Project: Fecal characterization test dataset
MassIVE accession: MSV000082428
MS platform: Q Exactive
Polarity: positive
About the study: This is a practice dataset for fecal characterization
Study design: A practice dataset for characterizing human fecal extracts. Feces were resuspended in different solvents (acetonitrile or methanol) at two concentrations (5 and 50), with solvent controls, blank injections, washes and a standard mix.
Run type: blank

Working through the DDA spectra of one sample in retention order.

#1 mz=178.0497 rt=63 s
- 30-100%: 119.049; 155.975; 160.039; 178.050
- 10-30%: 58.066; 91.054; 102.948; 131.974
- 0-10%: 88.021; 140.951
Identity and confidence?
Ion formula C9H8NO3+; adduct and structure open.
Annotated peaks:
  m/z 91.054 C7H7+ (C2HNO3 lost)
  m/z 119.049 C8H7O+ (CHNO2 lost)
  m/z 160.039 C9H6NO2+ (H2O lost)
  m/z 178.050 C9H8NO3+ precursor
Possible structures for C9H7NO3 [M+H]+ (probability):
  N-hydroxy-1-benzofuran-2-carboxamide, O=C(NO)c1cc2ccccc2o1 (0.06)
  2-hydroxy-4H-isoquinoline-1,3-dione, O=C1Cc2ccccc2C(=O)N1O (0.04)
  something else (0.90)

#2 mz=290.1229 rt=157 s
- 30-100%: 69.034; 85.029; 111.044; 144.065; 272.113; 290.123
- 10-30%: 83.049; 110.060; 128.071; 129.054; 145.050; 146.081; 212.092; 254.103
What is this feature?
Ion formula C12H20NO7+; adduct and structure open.
Annotated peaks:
  m/z 69.034 C4H5O+
  m/z 83.049 C5H7O+
  m/z 85.029 C4H5O2+
  m/z 110.060 C6H8NO+
  m/z 111.044 C6H7O2+
  m/z 128.071 C6H10NO2+
  m/z 129.054 C6H9O3+
  m/z 144.065 C6H10NO3+
  m/z 145.050 C6H9O4+
  m/z 146.081 C6H12NO3+
  m/z 212.092 C10H14NO4+ (C2H6O3 lost)
  m/z 254.103 C12H16NO5+ (2 H2O lost)
  m/z 272.113 C12H18NO6+ (H2O lost)
  m/z 290.123 C12H20NO7+ precursor

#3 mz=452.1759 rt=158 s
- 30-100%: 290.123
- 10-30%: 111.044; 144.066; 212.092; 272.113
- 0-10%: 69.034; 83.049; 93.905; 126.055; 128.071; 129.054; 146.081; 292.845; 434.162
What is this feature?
Ion formula C18H30NO12+; adduct and structure open.
Annotated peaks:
  m/z 69.034 C4H5O+
  m/z 83.049 C5H7O+
  m/z 111.044 C6H7O2+
  m/z 126.055 C6H8NO2+
  m/z 128.071 C6H10NO2+
  m/z 129.054 C6H9O3+
  m/z 144.066 C6H10NO3+
  m/z 146.081 C6H12NO3+
  m/z 212.092 C10H14NO4+
  m/z 272.113 C12H18NO6+
  m/z 290.123 C12H20NO7+

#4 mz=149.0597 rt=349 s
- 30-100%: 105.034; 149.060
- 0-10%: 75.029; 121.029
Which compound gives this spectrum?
C9H9O2+; most likely C9H8O2 as [M+H]+. No structure assigned.
Annotated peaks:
  m/z 105.034 C7H5O+ (C2H4O lost)
  m/z 121.029 C7H5O2+ (C2H4 lost)
  m/z 149.060 C9H9O2+ precursor
Possible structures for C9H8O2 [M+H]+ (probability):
  Vinyl benzoate, C=COC(=O)c1ccccc1 (0.38)
  2,4-benzodioxepine, C1=c2ccccc2=COCO1 (0.03)
  something else (0.59)

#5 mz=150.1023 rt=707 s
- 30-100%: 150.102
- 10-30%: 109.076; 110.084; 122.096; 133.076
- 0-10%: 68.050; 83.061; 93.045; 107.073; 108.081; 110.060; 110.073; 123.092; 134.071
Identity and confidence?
Ion formula C8H12N3+; adduct and structure open.
Annotated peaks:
  m/z 68.050 C4H6N+ (C4H6N2 lost)
  m/z 83.061 C4H7N2+ (C4H5N lost)
  m/z 93.045 C5H5N2+ (C3H7N lost)
  m/z 108.081 C7H10N+ (CH2N2 lost)
  m/z 109.076 C6H9N2+ (C2H3N lost)
  m/z 123.092 C7H11N2+ (HCN lost)
  m/z 133.076 C8H9N2+ (NH3 lost)
  m/z 134.071 C7H8N3+ (CH4 lost)
  m/z 150.102 C8H12N3+ precursor
